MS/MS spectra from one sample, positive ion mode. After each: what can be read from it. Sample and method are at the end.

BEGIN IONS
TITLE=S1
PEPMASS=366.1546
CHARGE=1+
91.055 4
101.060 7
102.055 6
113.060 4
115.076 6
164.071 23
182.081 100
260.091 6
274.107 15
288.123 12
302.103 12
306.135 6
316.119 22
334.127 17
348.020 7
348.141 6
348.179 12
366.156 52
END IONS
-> Ion formula C18H24NO7+; adduct and structure open. Confidence 0.99. tR 4.2 min.
Peaks: 91.055 = C7H7+ | 101.060 = C5H9O2+ | 102.055 = C4H8NO2+ | 113.060 = C6H9O2+ | 115.076 = C6H11O2+ | 164.071 = C9H10NO2+ | 182.081 = C9H12NO3+ | 274.107 = C15H16NO4+ loss of C3H8O3 | 288.123 = C16H18NO4+ loss of C2H6O3 | 302.103 = C16H16NO5+ loss of C2H8O2 | 306.135 = C16H20NO5+ loss of C2H4O2 | 316.119 = C17H18NO5+ loss of CH6O2 | 366.156 = C18H24NO7+ precursor

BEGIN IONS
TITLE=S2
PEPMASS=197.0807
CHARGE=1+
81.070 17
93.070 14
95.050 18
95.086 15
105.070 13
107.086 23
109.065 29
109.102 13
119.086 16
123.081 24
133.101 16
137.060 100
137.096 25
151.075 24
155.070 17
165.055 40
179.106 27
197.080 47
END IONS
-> Ion formula C10H13O4+; adduct and structure open. Confidence 1.00. tR 4.2 min.
Peaks: 81.070 = C6H9+ | 93.070 = C7H9+ | 95.050 = C6H7O+ | 95.086 = C7H11+ | 105.070 = C8H9+ loss of C2H4O4 | 107.086 = C8H11+ loss of C2H2O4 | 109.065 = C7H9O+ loss of C3H4O3 | 109.102 = C8H13+ loss of C2O4 | 119.086 = C9H11+ loss of CH2O4 | 123.081 = C8H11O+ loss of C2H2O3 | 137.060 = C8H9O2+ loss of C2H4O2 | 151.075 = C9H11O2+ loss of CH2O2 | 155.070 = C8H11O3+ loss of C2H2O | 165.055 = C9H9O3+ loss of CH4O | 197.080 = C10H13O4+ precursor

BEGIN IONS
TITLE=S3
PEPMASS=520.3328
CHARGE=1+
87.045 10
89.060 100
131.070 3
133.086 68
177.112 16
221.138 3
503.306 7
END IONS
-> C22H46O12, seen as [M+NH4]+. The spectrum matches undecaethylene glycol, C(COCCOCCOCCOCCOCCOCCOCCOCCO)OCCOCCO (MSI level 2). tR 4.2 min.
Peaks: 87.045 = C4H7O2+ | 89.060 = C4H9O2+ (*CCOCCO) | 131.070 = C6H11O3+ | 133.086 = C6H13O3+ (*CCOCCOCCO) | 177.112 = C8H17O4+ (*CCOCCOCCOCCO) | 221.138 = C10H21O5+ (*CCOCCOCCOCCOCCO)

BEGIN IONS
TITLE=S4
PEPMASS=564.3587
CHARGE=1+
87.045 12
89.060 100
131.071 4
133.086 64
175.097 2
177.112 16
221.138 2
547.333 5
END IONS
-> Level 2: dodecaethylene glycol | C24H50O13 | [M+NH4]+ | OCCOCCOCCOCCOCCOCCOCCOCCOCCOCCOCCOCCO. Class: Organic oxygen compounds / Organooxygen compounds. tR 4.2 min.
Peaks: 87.045 = C4H7O2+ | 89.060 = C4H9O2+ (*CCOCCO) | 131.071 = C6H11O3+ | 133.086 = C6H13O3+ (*CCOCCOCCO) | 175.097 = C8H15O4+ | 177.112 = C8H17O4+ (*CCOCCOCCOCCO) | 547.333 = C24H51O13+ loss of NH3

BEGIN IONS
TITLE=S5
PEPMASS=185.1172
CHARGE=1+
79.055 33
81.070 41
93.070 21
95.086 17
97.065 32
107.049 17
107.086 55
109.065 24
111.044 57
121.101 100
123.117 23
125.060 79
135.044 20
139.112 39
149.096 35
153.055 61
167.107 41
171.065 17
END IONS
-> C10H17O3+; most likely C10H16O3 as [M+H]+. No structure assigned. Confidence 0.92. tR 4.2 min.
Peaks: 79.055 = C6H7+ | 81.070 = C6H9+ | 93.070 = C7H9+ loss of C3H8O3 | 95.086 = C7H11+ loss of C3H6O3 | 97.065 = C6H9O+ loss of C4H8O2 | 107.049 = C7H7O+ loss of C3H10O2 | 107.086 = C8H11+ loss of C2H6O3 | 109.065 = C7H9O+ loss of C3H8O2 | 111.044 = C6H7O2+ loss of C4H10O | 121.101 = C9H13+ loss of CH2O2 + H2O | 123.117 = C9H15+ loss of CH2O3 | 125.060 = C7H9O2+ loss of C3H8O | 139.112 = C9H15O+ loss of CH2O2 | 149.096 = C10H13O+ loss of 2 H2O | 167.107 = C10H15O2+ loss of H2O

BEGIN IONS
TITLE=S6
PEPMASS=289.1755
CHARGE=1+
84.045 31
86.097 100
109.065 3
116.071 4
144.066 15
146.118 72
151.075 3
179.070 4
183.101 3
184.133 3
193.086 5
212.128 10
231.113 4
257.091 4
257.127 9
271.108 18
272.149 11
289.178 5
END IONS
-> C13H25N2O5+; most likely C13H24N2O5 as [M+H]+. No structure assigned. Confidence 0.96. tR 4.2 min.
Peaks: 84.045 = C4H6NO+ | 86.097 = C5H12N+ | 116.071 = C5H10NO2+ | 144.066 = C6H10NO3+ | 146.118 = C7H16NO2+ | 193.086 = C11H13O3+ loss of C2H12N2O2 | 212.128 = C11H18NO3+ loss of C2H7NO2 | 289.178 = C13H25N2O5+ precursor
Structure candidates for C13H24N2O5 [M+H]+, most likely first: COC(=O)C(N)CCC(=O)NC(CC(C)C)C(=O)OC (in silico): 0.13 | something else: 0.87

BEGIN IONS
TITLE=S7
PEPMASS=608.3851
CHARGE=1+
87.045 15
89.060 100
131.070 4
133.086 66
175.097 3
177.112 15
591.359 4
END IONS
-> C26H54O14, [M+NH4]+: HO-PEG13-OH or an isomer (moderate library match). OCCOCCOCCOCCOCCOCCOCCOCCOCCOCCOCCOCCOCCO. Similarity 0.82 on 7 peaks. tR 4.3 min.
Peaks: 87.045 = C4H7O2+ | 89.060 = C4H9O2+ | 133.086 = C6H13O3+ | 177.112 = C8H17O4+

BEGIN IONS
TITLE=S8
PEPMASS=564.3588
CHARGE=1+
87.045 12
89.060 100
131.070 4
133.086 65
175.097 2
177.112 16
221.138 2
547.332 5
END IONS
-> Putatively dodecaethylene glycol (C24H50O13, [M+NH4]+): C(CO)OCCOCCOCCOCCOCCOCCOCCOCCOCCOCCOCCO. tR 4.3 min.
Peaks: 87.045 = C4H7O2+ | 89.060 = C4H9O2+ (*CCOCCO) | 131.070 = C6H11O3+ | 133.086 = C6H13O3+ (*CCOCCOCCO) | 175.097 = C8H15O4+ | 177.112 = C8H17O4+ (*CCOCCOCCOCCO)

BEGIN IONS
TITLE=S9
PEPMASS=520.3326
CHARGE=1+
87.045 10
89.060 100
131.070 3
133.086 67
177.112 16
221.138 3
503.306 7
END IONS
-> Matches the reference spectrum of undecaethylene glycol. Formula C22H46O12, ion [M+NH4]+, structure OCCOCCOCCOCCOCCOCCOCCOCCOCCOCCOCCO. Compound class: Organooxygen compounds. tR 4.3 min.
Peaks: 87.045 = C4H7O2+ | 89.060 = C4H9O2+ (*CCOCCO) | 131.070 = C6H11O3+ | 133.086 = C6H13O3+ (*CCOCCOCCO) | 177.112 = C8H17O4+ (*CCOCCOCCOCCO) | 221.138 = C10H21O5+ (*CCOCCOCCOCCOCCO)

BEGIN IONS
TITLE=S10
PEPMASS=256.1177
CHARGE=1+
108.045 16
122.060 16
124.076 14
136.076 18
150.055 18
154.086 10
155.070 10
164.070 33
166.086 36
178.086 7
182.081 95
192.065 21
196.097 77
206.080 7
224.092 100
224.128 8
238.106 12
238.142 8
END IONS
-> Ion formula C12H18NO5+; adduct and structure open. Confidence 1.00. tR 4.3 min.
Peaks: 108.045 = C6H6NO+ | 122.060 = C7H8NO+ | 124.076 = C7H10NO+ | 136.076 = C8H10NO+ | 150.055 = C8H8NO2+ | 154.086 = C8H12NO2+ | 155.070 = C8H11O3+ | 164.070 = C9H10NO2+ loss of C3H8O3 | 166.086 = C9H12NO2+ loss of C3H6O3 | 178.086 = C10H12NO2+ loss of C2H6O3 | 182.081 = C9H12NO3+ loss of C3H6O2 | 192.065 = C10H10NO3+ loss of C2H8O2 | 196.097 = C10H14NO3+ loss of C2H4O2 | 224.092 = C11H14NO4+ loss of CH4O

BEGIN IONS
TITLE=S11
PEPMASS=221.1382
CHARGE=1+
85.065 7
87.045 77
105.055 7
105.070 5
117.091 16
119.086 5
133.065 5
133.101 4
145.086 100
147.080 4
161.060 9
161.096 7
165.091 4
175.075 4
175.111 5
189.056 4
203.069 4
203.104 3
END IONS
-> C10H21O5+; most likely C10H20O5 as [M+H]+. No structure assigned. Confidence 0.95. tR 4.3 min.
Peaks: 85.065 = C5H9O+ | 87.045 = C4H7O2+ | 105.055 = C4H9O3+ | 105.070 = C8H9+ | 117.091 = C6H13O2+ | 119.086 = C9H11+ | 133.065 = C9H9O+ loss of CH12O4 | 145.086 = C7H13O3+ loss of C3H8O2

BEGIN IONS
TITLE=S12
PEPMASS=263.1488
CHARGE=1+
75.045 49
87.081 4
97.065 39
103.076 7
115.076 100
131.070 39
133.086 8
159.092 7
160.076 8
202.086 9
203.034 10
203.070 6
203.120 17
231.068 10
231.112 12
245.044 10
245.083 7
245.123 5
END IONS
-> C12H23O6+; most likely C12H22O6 as [M+H]+. No structure assigned. Confidence 0.96. tR 4.3 min.
Peaks: 75.045 = C3H7O2+ | 87.081 = C5H11O+ | 97.065 = C6H9O+ | 103.076 = C5H11O2+ | 115.076 = C6H11O2+ | 131.070 = C6H11O3+ | 133.086 = C6H13O3+

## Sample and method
Source given for the study: environmental samples
Mass spectrometer: Q Exactive
Preparation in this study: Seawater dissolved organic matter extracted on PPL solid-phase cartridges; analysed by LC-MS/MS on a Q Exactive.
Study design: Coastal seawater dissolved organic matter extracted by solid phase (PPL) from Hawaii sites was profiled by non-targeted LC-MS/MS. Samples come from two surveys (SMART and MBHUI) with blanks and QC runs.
Sample metadata: material: seawater dissolved organic matter (PPL extract); setting: coastal survey (MBHUI); extract: PPL solid phase extraction
Title: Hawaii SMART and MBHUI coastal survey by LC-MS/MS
